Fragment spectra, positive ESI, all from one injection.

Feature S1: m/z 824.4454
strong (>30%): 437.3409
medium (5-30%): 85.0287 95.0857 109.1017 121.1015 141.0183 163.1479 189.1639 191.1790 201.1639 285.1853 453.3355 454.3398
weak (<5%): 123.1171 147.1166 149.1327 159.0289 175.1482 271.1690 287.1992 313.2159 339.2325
Composition C42H66NO15+; not identified further. RT 7.9 min.
Peak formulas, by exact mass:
  85.0287 C4H5O2+
  95.0857 C7H11+
  109.1017 C8H13+
  123.1171 C9H15+
  141.0183 C6H5O4+
  147.1166 C11H15+
  149.1327 C11H17+
  159.0289 C6H7O5+
  163.1479 C12H19+
  175.1482 C13H19+
  189.1639 C14H21+
  191.1790 C14H23+
  201.1639 C15H21+
  271.1690 C18H23O2+
  285.1853 C19H25O2+
  313.2159 C21H29O2+
  339.2325 C23H31O2+
  437.3409 C30H45O2+
  453.3355 C30H45O3+
  454.3398 C22H48NO8+

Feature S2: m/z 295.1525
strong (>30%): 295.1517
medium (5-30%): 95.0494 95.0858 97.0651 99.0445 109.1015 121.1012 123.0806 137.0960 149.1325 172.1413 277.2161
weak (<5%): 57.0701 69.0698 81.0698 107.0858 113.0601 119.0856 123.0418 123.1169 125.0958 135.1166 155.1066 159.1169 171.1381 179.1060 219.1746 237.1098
Likely formula C14H24O5 ([M+Na]+, ion C14H24NaO5+). Another ion of the same compound would help confirm this. RT 8.0 min.
Peak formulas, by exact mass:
  57.0701 C4H9+
  69.0698 C5H9+
  81.0698 C6H9+
  95.0494 C6H7O+
  95.0858 C7H11+
  97.0651 C6H9O+
  99.0445 C5H7O2+
  107.0858 C8H11+
  109.1015 C8H13+
  113.0601 C6H9O2+
  119.0856 C9H11+
  123.0418 C5H8NaO2+
  123.1169 C9H15+
  125.0958 C8H13O+
  135.1166 C10H15+
  149.1325 C11H17+
  155.1066 C9H15O2+
  159.1169 C12H15+
  171.1381 C10H19O2+
  179.1060 C11H15O2+
  237.1098 C11H18NaO4+ (loss of C3H6O)
  295.1517 C14H24NaO5+ precursor

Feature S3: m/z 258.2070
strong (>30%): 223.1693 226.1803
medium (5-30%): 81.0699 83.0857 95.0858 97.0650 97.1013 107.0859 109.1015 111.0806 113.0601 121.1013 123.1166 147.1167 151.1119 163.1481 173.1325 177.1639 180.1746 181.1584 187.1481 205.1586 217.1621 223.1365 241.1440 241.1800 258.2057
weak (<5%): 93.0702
Composition C14H28NO3+; not identified further. RT 8.0 min.
Peak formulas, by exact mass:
  81.0699 C6H9+
  83.0857 C6H11+
  93.0702 C7H9+
  95.0858 C7H11+
  97.0650 C6H9O+
  97.1013 C7H13+
  107.0859 C8H11+
  109.1015 C8H13+
  111.0806 C7H11O+
  113.0601 C6H9O2+
  123.1166 C9H15+
  147.1167 C11H15+
  163.1481 C12H19+ (loss of C2H9NO3)
  173.1325 C13H17+ (loss of CH11NO3)
  177.1639 C13H21+ (loss of CH7NO3)
  180.1746 C12H22N+ (loss of C2H6O3)
  181.1584 C12H21O+ (loss of C2H7NO2)
  187.1481 C14H19+ (loss of H9NO3)
  205.1586 C14H21O+ (loss of 2 H2O + NH3)
  223.1693 C14H23O2+ (loss of H2O + NH3)
  226.1803 C13H24NO2+ (loss of CH4O)
  241.1800 C14H25O3+ (loss of NH3)
  258.2057 C14H28NO3+ precursor

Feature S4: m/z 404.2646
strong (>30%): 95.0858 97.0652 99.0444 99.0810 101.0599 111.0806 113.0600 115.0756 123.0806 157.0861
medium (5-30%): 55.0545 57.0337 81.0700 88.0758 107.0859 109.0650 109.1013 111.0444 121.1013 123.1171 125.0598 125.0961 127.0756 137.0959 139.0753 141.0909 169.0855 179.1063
Likely formula C20H34O7 ([M+NH4]+, ion C20H38NO7+). RT 8.1 min.
Peak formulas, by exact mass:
  55.0545 C4H7+
  57.0337 C3H5O+
  81.0700 C6H9+
  95.0858 C7H11+
  97.0652 C6H9O+
  99.0444 C5H7O2+
  99.0810 C6H11O+
  101.0599 C5H9O2+
  107.0859 C8H11+
  109.0650 C7H9O+
  109.1013 C8H13+
  111.0444 C6H7O2+
  111.0806 C7H11O+
  113.0600 C6H9O2+
  115.0756 C6H11O2+
  123.1171 C9H15+
  125.0598 C7H9O2+
  125.0961 C8H13O+
  127.0756 C7H11O2+
  139.0753 C8H11O2+
  141.0909 C8H13O2+
  157.0861 C8H13O3+
  169.0855 C9H13O3+
  179.1063 C11H15O2+

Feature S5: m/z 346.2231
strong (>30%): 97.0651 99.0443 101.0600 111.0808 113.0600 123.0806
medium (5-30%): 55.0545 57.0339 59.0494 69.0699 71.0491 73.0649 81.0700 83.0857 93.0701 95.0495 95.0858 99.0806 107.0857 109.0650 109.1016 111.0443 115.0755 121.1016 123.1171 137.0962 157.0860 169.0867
Composition C17H32NO6+; not identified further. RT 8.1 min.
Peak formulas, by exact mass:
  55.0545 C4H7+
  57.0339 C3H5O+
  59.0494 C3H7O+
  69.0699 C5H9+
  71.0491 C4H7O+
  73.0649 C4H9O+
  81.0700 C6H9+
  83.0857 C6H11+
  93.0701 C7H9+
  95.0495 C6H7O+
  95.0858 C7H11+
  97.0651 C6H9O+
  99.0443 C5H7O2+
  99.0806 C6H11O+
  101.0600 C5H9O2+
  107.0857 C8H11+
  109.0650 C7H9O+
  109.1016 C8H13+
  111.0443 C6H7O2+
  111.0808 C7H11O+
  113.0600 C6H9O2+
  115.0755 C6H11O2+
  123.1171 C9H15+
  157.0860 C8H13O3+
  169.0867 C9H13O3+

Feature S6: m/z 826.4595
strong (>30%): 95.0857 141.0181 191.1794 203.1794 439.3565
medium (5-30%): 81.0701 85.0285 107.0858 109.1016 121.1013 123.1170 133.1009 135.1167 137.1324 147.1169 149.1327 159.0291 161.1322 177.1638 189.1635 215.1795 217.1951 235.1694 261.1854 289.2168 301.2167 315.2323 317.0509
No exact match. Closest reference: Zingibroside R1, CC1(C)CCC2(C(=O)O)CCC3(C)C(=CCC4C5(C)CCC(OC6OC(C(=O)O)C(O)C(O)C6OC6OC(CO)C(O)C(O)C6O)C(C)(C)C5CCC43C)C2C1 ([M+NH4]+ 812.4791), shifted by +13.9793 (+O -H2). So [M+NH4]+ of C42H64O15. Most simply CH2 oxidized to a carbonyl, position undetermined. Treat the relationship as a lead only. RT 8.1 min.
Peak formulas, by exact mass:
  81.0701 C6H9+
  85.0285 C4H5O2+
  95.0857 C7H11+
  107.0858 C8H11+
  109.1016 C8H13+
  123.1170 C9H15+
  133.1009 C10H13+
  135.1167 C10H15+
  137.1324 C10H17+
  141.0181 C6H5O4+
  147.1169 C11H15+
  149.1327 C11H17+
  159.0291 C6H7O5+
  161.1322 C12H17+
  177.1638 C13H21+
  189.1635 C14H21+
  191.1794 C14H23+
  203.1794 C15H23+
  215.1795 C16H23+
  217.1951 C16H25+
  235.1694 C15H23O2+
  261.1854 C17H25O2+
  439.3565 C30H47O2+

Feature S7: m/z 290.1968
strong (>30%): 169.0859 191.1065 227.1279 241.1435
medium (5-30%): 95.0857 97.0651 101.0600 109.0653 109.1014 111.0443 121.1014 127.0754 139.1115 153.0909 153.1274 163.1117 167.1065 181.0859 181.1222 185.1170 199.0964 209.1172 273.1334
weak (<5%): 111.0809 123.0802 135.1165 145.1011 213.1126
Likely formula C14H24O5 ([M+NH4]+, ion C14H28NO5+). RT 8.1 min.
Peak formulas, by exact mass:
  95.0857 C7H11+
  97.0651 C6H9O+
  101.0600 C5H9O2+
  109.0653 C7H9O+
  109.1014 C8H13+
  111.0443 C6H7O2+
  111.0809 C7H11O+
  127.0754 C7H11O2+
  135.1165 C10H15+
  139.1115 C9H15O+
  145.1011 C11H13+
  153.0909 C9H13O2+
  153.1274 C10H17O+
  163.1117 C11H15O+
  181.1222 C11H17O2+
  185.1170 C10H17O3+
  191.1065 C12H15O2+ (loss of C2H13NO3)
  209.1172 C12H17O3+ (loss of C2H11NO2)
  213.1126 C11H17O4+ (loss of C3H11NO)
  227.1279 C12H19O4+ (loss of C2H9NO)
  241.1435 C13H21O4+ (loss of CH7NO)

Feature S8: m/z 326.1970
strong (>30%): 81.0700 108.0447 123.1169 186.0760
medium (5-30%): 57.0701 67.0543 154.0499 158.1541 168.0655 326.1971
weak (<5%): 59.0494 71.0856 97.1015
Composition C17H28NO5+; not identified further. RT 8.1 min.
Peak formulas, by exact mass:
  57.0701 C4H9+
  59.0494 C3H7O+
  67.0543 C5H7+
  71.0856 C5H11+
  81.0700 C6H9+
  97.1015 C7H13+
  108.0447 C6H6NO+
  123.1169 C9H15+
  154.0499 C7H8NO3+
  158.1541 C9H20NO+
  168.0655 C8H10NO3+
  186.0760 C8H12NO4+
  326.1971 C17H28NO5+ precursor

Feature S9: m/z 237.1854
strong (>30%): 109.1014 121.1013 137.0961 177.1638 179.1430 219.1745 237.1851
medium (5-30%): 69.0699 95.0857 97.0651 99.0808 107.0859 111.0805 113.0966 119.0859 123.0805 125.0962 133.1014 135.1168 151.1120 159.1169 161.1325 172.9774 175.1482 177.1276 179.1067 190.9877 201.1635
Composition C15H25O2+; not identified further. Class: Prenol lipids. RT 8.1 min.
Peak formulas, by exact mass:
  69.0699 C5H9+
  95.0857 C7H11+
  97.0651 C6H9O+
  99.0808 C6H11O+
  107.0859 C8H11+
  109.1014 C8H13+
  111.0805 C7H11O+
  113.0966 C7H13O+
  119.0859 C9H11+
  125.0962 C8H13O+
  133.1014 C10H13+
  135.1168 C10H15+
  151.1120 C10H15O+ (loss of C5H10O)
  159.1169 C12H15+ (loss of C3H10O2)
  161.1325 C12H17+ (loss of C3H8O2)
  175.1482 C13H19+ (loss of C2H6O2)
  177.1276 C12H17O+ (loss of C3H8O)
  177.1638 C13H21+ (loss of C2H4O2)
  179.1067 C11H15O2+ (loss of C4H10)
  179.1430 C12H19O+ (loss of C3H6O)
  201.1635 C15H21+ (loss of 2 H2O)
  219.1745 C15H23O+ (loss of H2O)
  237.1851 C15H25O2+ precursor

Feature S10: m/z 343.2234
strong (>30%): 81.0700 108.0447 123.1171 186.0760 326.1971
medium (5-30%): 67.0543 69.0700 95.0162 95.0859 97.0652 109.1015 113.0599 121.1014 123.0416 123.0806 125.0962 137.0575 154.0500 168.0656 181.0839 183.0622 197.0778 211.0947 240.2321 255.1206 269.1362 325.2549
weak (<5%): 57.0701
Best ion formula, uncertain: C17H31N2O5+. RT 8.1 min.
Peak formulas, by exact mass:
  57.0701 C4H9+
  67.0543 C5H7+
  69.0700 C5H9+
  81.0700 C6H9+
  95.0859 C7H11+
  97.0652 C6H9O+
  108.0447 C6H6NO+
  109.1015 C8H13+
  113.0599 C6H9O2+
  123.1171 C9H15+
  125.0962 C8H13O+
  154.0500 C7H8NO3+
  168.0656 C8H10NO3+
  186.0760 C8H12NO4+
  240.2321 C15H30NO+
  326.1971 C17H28NO5+ (loss of NH3)

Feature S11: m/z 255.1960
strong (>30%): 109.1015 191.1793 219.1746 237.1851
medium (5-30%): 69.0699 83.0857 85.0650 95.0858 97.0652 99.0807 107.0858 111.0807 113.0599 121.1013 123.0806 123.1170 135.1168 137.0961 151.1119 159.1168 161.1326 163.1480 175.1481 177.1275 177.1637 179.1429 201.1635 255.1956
Composition C15H27O3+; not identified further. RT 8.1 min.
Peak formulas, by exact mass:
  69.0699 C5H9+
  83.0857 C6H11+
  85.0650 C5H9O+
  95.0858 C7H11+
  97.0652 C6H9O+
  99.0807 C6H11O+
  107.0858 C8H11+
  109.1015 C8H13+
  111.0807 C7H11O+
  113.0599 C6H9O2+
  123.1170 C9H15+
  135.1168 C10H15+
  151.1119 C10H15O+
  159.1168 C12H15+ (loss of C3H12O3)
  161.1326 C12H17+ (loss of C3H10O3)
  163.1480 C12H19+ (loss of C3H8O3)
  175.1481 C13H19+ (loss of C2H8O3)
  177.1275 C12H17O+ (loss of C3H10O2)
  177.1637 C13H21+ (loss of C2H6O3)
  179.1429 C12H19O+ (loss of C3H8O2)
  191.1793 C14H23+ (loss of CH2O2 + H2O)
  201.1635 C15H21+ (loss of 3 H2O)
  219.1746 C15H23O+ (loss of 2 H2O)
  237.1851 C15H25O2+ (loss of H2O)
  255.1956 C15H27O3+ precursor

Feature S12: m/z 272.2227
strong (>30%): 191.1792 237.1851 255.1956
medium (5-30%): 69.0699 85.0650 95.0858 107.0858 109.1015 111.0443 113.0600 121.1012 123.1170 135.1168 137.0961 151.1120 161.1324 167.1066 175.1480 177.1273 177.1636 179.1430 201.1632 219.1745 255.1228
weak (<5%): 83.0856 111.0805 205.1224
Composition C15H30NO3+; not identified further. RT 8.1 min.
Peak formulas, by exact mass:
  69.0699 C5H9+
  83.0856 C6H11+
  85.0650 C5H9O+
  95.0858 C7H11+
  107.0858 C8H11+
  109.1015 C8H13+
  111.0443 C6H7O2+
  111.0805 C7H11O+
  113.0600 C6H9O2+
  123.1170 C9H15+
  135.1168 C10H15+
  161.1324 C12H17+
  175.1480 C13H19+ (loss of C2H11NO3)
  177.1273 C12H17O+ (loss of C3H13NO2)
  177.1636 C13H21+ (loss of C2H9NO3)
  179.1430 C12H19O+ (loss of C3H11NO2)
  191.1792 C14H23+ (loss of CH7NO3)
  201.1632 C15H21+ (loss of H9NO3)
  219.1745 C15H23O+ (loss of 2 H2O + NH3)
  237.1851 C15H25O2+ (loss of H2O + NH3)
  255.1956 C15H27O3+ (loss of NH3)

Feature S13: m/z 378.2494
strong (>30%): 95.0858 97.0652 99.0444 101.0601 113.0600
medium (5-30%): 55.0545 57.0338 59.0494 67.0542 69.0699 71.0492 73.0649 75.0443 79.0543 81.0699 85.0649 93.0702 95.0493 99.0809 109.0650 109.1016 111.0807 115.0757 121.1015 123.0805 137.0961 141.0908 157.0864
Likely formula C18H32O7 ([M+NH4]+, ion C18H36NO7+). RT 8.2 min.
Peak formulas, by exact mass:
  55.0545 C4H7+
  57.0338 C3H5O+
  59.0494 C3H7O+
  67.0542 C5H7+
  69.0699 C5H9+
  71.0492 C4H7O+
  73.0649 C4H9O+
  75.0443 C3H7O2+
  79.0543 C6H7+
  81.0699 C6H9+
  85.0649 C5H9O+
  93.0702 C7H9+
  95.0493 C6H7O+
  95.0858 C7H11+
  97.0652 C6H9O+
  99.0444 C5H7O2+
  99.0809 C6H11O+
  101.0601 C5H9O2+
  109.0650 C7H9O+
  109.1016 C8H13+
  111.0807 C7H11O+
  113.0600 C6H9O2+
  115.0757 C6H11O2+
  141.0908 C8H13O2+
  157.0864 C8H13O3+

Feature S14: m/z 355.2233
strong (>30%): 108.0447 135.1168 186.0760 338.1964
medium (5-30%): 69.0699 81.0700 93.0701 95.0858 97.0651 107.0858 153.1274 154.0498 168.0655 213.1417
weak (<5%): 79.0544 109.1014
Composition C18H31N2O5+; not identified further. RT 8.3 min.
Peak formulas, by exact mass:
  69.0699 C5H9+
  79.0544 C6H7+
  81.0700 C6H9+
  93.0701 C7H9+
  95.0858 C7H11+
  97.0651 C6H9O+
  107.0858 C8H11+
  108.0447 C6H6NO+
  109.1014 C8H13+
  135.1168 C10H15+
  153.1274 C10H17O+
  154.0498 C7H8NO3+
  168.0655 C8H10NO3+
  186.0760 C8H12NO4+
  338.1964 C18H28NO5+ (loss of NH3)

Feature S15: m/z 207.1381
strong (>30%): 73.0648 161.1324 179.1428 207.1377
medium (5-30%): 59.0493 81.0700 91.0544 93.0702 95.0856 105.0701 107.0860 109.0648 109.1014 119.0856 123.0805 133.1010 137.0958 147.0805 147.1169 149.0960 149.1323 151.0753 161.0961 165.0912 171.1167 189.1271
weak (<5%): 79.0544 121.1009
Composition C13H19O2+; not identified further. RT 8.3 min.
Peak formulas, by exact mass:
  59.0493 C3H7O+
  73.0648 C4H9O+
  79.0544 C6H7+
  81.0700 C6H9+
  91.0544 C7H7+
  93.0702 C7H9+
  95.0856 C7H11+
  105.0701 C8H9+
  107.0860 C8H11+
  109.0648 C7H9O+ (loss of C6H10O)
  109.1014 C8H13+ (loss of C5H6O2)
  119.0856 C9H11+ (loss of C4H8O2)
  133.1010 C10H13+ (loss of C3H6O2)
  147.0805 C10H11O+ (loss of C3H8O)
  147.1169 C11H15+ (loss of C2H4O2)
  149.0960 C10H13O+ (loss of C3H6O)
  149.1323 C11H17+ (loss of C2H2O2)
  151.0753 C9H11O2+ (loss of C4H8)
  161.0961 C11H13O+ (loss of C2H6O)
  161.1324 C12H17+ (loss of CH2O2)
  165.0912 C10H13O2+ (loss of C3H6)
  171.1167 C13H15+ (loss of 2 H2O)
  179.1428 C12H19O+ (loss of CO)
  189.1271 C13H17O+ (loss of H2O)
  207.1377 C13H19O2+ precursor

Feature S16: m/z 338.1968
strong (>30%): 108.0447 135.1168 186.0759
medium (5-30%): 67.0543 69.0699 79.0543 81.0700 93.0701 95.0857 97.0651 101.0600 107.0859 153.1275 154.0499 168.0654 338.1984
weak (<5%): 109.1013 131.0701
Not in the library, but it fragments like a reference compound (COC(=O)C(OC(=O)CCCCCCCCCO)c1ccccc1) offset by +0.9952 = +N -CH. Likely C18H27NO5, observed as [M+H]+. The formula is firmer than the structure. Possibly an in-source product of S14. RT 8.3 min.
Peak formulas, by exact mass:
  67.0543 C5H7+
  69.0699 C5H9+
  79.0543 C6H7+
  81.0700 C6H9+
  93.0701 C7H9+
  95.0857 C7H11+
  97.0651 C6H9O+
  101.0600 C5H9O2+
  107.0859 C8H11+
  108.0447 C6H6NO+
  109.1013 C8H13+
  135.1168 C10H15+
  153.1275 C10H17O+
  168.0654 C8H10NO3+
  338.1984 C18H28NO5+ precursor

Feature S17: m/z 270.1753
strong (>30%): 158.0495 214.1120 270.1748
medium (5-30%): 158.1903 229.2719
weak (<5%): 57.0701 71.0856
Likely formula C12H23N5S ([M+H]+, ion C12H24N5S+). Class: Triazines. RT 8.3 min.
Peak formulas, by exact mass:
  57.0701 C4H9+
  71.0856 C5H11+
  214.1120 C8H16N5S+ (loss of C4H8)
  270.1748 C12H24N5S+ precursor
Structure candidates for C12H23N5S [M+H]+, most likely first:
  45% CSc1nc(NC(C)(C)C)nc(NC(C)(C)C)n1
  55% none of these

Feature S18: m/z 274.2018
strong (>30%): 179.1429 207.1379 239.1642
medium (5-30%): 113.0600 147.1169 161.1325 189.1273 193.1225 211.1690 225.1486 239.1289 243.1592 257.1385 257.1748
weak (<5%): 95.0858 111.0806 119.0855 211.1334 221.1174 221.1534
Composition C14H28NO4+; not identified further. RT 8.3 min.
Peak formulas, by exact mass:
  95.0858 C7H11+
  111.0806 C7H11O+
  113.0600 C6H9O2+
  119.0855 C9H11+
  147.1169 C11H15+
  161.1325 C12H17+
  179.1429 C12H19O+ (loss of C2H9NO3)
  189.1273 C13H17O+ (loss of CH11NO3)
  193.1225 C12H17O2+ (loss of C2H11NO2)
  207.1379 C13H19O2+ (loss of CH9NO2)
  211.1334 C12H19O3+ (loss of C2H9NO)
  211.1690 C13H23O2+ (loss of CH5NO2)
  221.1534 C14H21O2+ (loss of 2 H2O + NH3)
  225.1486 C13H21O3+ (loss of CH7NO)
  239.1642 C14H23O3+ (loss of H2O + NH3)
  243.1592 C13H23O4+ (loss of CH5N)
  257.1748 C14H25O4+ (loss of NH3)

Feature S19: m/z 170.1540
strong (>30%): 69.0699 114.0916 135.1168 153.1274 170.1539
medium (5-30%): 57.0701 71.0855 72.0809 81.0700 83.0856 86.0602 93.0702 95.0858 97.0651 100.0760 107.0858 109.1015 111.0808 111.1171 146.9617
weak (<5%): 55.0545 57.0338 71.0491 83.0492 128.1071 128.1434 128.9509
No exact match. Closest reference: 10-Hydroxydecanoic acid, O=C(O)CCCCCCCCCO ([M+H-H2O]+ 171.1380), shifted by -0.9840 (+HN -O). That gives C10H20NO+. Most simply O replaced by NH (such as acid to amide), position undetermined. The link is tentative. RT 8.4 min.
Peak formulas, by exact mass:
  55.0545 C4H7+
  57.0338 C3H5O+
  57.0701 C4H9+
  69.0699 C5H9+
  71.0491 C4H7O+ (loss of C6H13N)
  71.0855 C5H11+ (loss of C5H9NO)
  72.0809 C4H10N+ (loss of C6H10O)
  81.0700 C6H9+ (loss of C4H11NO)
  83.0492 C5H7O+ (loss of C5H13N)
  83.0856 C6H11+ (loss of C4H9NO)
  93.0702 C7H9+ (loss of C3H11NO)
  95.0858 C7H11+ (loss of C3H9NO)
  97.0651 C6H9O+ (loss of C4H11N)
  100.0760 C5H10NO+ (loss of C5H10)
  107.0858 C8H11+ (loss of C2H9NO)
  109.1015 C8H13+ (loss of C2H7NO)
  111.0808 C7H11O+ (loss of C3H9N)
  111.1171 C8H15+ (loss of C2H5NO)
  114.0916 C6H12NO+ (loss of C4H8)
  128.1434 C8H18N+ (loss of C2H2O)
  135.1168 C10H15+ (loss of H2O + NH3)
  153.1274 C10H17O+ (loss of NH3)
  170.1539 C10H20NO+ precursor

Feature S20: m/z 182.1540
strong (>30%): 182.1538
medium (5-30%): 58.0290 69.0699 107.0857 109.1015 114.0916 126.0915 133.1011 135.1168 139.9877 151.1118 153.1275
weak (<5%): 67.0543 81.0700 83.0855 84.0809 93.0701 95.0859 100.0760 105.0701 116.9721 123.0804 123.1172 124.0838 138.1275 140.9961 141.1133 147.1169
Composition C11H20NO+; not identified further. RT 8.5 min.
Peak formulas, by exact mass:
  58.0290 C2H4NO+
  67.0543 C5H7+
  69.0699 C5H9+
  81.0700 C6H9+
  83.0855 C6H11+ (loss of C5H9NO)
  84.0809 C5H10N+ (loss of C6H10O)
  93.0701 C7H9+ (loss of C4H11NO)
  95.0859 C7H11+ (loss of C4H9NO)
  100.0760 C5H10NO+ (loss of C6H10)
  105.0701 C8H9+ (loss of C3H11NO)
  107.0857 C8H11+ (loss of C3H9NO)
  109.1015 C8H13+ (loss of C3H7NO)
  114.0916 C6H12NO+ (loss of C5H8)
  123.1172 C9H15+ (loss of C2H5NO)
  126.0915 C7H12NO+ (loss of C4H8)
  133.1011 C10H13+ (loss of CH7NO)
  135.1168 C10H15+ (loss of CH5NO)
  138.1275 C9H16N+ (loss of C2H4O)
  147.1169 C11H15+ (loss of H2O + NH3)
  151.1118 C10H15O+ (loss of CH5N)
  153.1275 C10H17O+ (loss of CH3N)
  182.1538 C11H20NO+ precursor

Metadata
Acquired on: Q Exactive
Method: positive mode, Q Exactive, MS2 DDA
Run type: blank
Title: DOM LCMS Interlab Ring Trial - Lab 2
